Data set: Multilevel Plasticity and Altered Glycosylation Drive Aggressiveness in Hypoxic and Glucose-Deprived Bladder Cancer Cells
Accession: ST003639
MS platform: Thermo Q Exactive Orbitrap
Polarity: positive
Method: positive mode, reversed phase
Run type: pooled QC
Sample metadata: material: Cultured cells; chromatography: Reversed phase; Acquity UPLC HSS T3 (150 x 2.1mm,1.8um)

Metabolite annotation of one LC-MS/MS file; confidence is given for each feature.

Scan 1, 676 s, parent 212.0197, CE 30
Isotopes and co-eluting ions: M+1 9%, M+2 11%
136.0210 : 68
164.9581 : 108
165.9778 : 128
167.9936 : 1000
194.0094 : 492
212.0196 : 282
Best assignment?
C9H10NOS2+; most likely C9H9NOS2 as [M+H]+. No structure assigned. Likely class: Benzothiazoles. Estimated probability 0.96.
Peak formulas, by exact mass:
- 165.9778 C7H4NS2+ (loss of C2H6O)
- 167.9936 C7H6NS2+ (loss of C2H4O)
- 194.0094 C9H8NS2+ (loss of H2O)
- 212.0196 precursor
Chance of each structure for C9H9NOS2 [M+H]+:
- 2-(1,3-benzothiazol-2-ylsulfanyl)ethanol, OCCSc1nc2ccccc2s1, p=0.30
- 1-(1,3-benzothiazol-2-ylsulfanyl)ethanol, CC(O)Sc1nc2ccccc2s1, p=0.05
- none of these, p=0.65

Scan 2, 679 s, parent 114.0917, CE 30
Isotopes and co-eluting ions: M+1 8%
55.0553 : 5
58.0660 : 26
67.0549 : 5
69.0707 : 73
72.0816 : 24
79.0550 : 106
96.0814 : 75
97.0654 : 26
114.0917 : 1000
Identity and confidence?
Ion formula C6H12NO+; adduct and structure open. Estimated probability 1.00.
Peak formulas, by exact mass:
- 55.0553 C4H7+ (loss of C2H5NO)
- 58.0660 C3H8N+ (loss of C3H4O)
- 67.0549 C5H7+ (loss of CH5NO)
- 69.0707 C5H9+ (loss of CH3NO)
- 72.0816 C4H10N+ (loss of C2H2O)
- 79.0550 C6H7+ (loss of H2O + NH3)
- 96.0814 C6H10N+ (loss of H2O)
- 97.0654 C6H9O+ (loss of NH3)
- 114.0917 precursor

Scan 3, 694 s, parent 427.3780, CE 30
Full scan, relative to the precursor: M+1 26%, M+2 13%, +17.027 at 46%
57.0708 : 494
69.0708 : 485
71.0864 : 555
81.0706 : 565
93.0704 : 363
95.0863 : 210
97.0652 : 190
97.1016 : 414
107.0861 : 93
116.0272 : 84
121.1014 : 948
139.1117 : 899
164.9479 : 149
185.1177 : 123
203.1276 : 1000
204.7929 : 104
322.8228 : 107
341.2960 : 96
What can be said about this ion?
C26H51O4+; most likely C26H50O4 as [M+H]+. No structure assigned. Likely class: Fatty Acyls. Estimated probability 0.95.
Peak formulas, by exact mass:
- 57.0708 C4H9+
- 69.0708 C5H9+
- 71.0864 C5H11+
- 81.0706 C6H9+
- 93.0704 C7H9+
- 95.0863 C7H11+
- 97.0652 C6H9O+
- 97.1016 C7H13+
- 107.0861 C8H11+
- 121.1014 C9H13+
- 139.1117 C9H15O+
- 185.1177 C10H17O3+
- 203.1276 C10H19O4+
Chance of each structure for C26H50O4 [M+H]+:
- bis (2ethylhexyl) sebacate, CCCCC(CC)COC(=O)CCCCCCCCC(=O)OCC(CC)CCCC, p=0.11
- Dioctyl sebacate, CCCCCCCCOC(=O)CCCCCCCCC(=O)OCCCCCCCC, p=0.08
- none of these, p=0.81

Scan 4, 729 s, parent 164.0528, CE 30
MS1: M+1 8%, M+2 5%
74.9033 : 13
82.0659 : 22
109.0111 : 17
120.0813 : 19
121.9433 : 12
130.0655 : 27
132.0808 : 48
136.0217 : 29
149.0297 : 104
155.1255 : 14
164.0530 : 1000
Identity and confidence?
C9H10NS+; most likely C9H9NS as [M+H]+. No structure assigned. Estimated probability 0.85.
Peak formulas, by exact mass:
- 82.0659 C5H8N+ (loss of C4H2S)
- 109.0111 C6H5S+ (loss of C3H5N)
- 120.0813 C8H10N+ (loss of CS)
- 130.0655 C9H8N+ (loss of H2S)
- 132.0808 C9H10N+ (loss of S)
- 136.0217 C7H6NS+ (loss of C2H4)
- 149.0297 C8H7NS+•
- 164.0530 precursor
Chance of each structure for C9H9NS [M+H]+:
- 2-ethyl-1,3-benzothiazole, CCc1nc2ccccc2s1, p=0.21
- none of these, p=0.79

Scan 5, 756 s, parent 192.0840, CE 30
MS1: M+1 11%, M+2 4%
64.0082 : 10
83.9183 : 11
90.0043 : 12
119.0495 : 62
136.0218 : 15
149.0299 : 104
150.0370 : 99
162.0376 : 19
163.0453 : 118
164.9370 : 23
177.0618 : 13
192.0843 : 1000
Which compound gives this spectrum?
Ion formula C11H14NS+; adduct and structure open. Estimated probability 0.99.
Peak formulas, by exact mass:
- 136.0218 C7H6NS+ (loss of C4H8)
- 149.0299 C8H7NS+•
- 150.0370 C8H8NS+ (loss of C3H6)
- 162.0376 C9H8NS+ (loss of C2H6)
- 163.0453 C9H9NS+•
- 177.0618 C10H11NS+•
- 192.0843 precursor
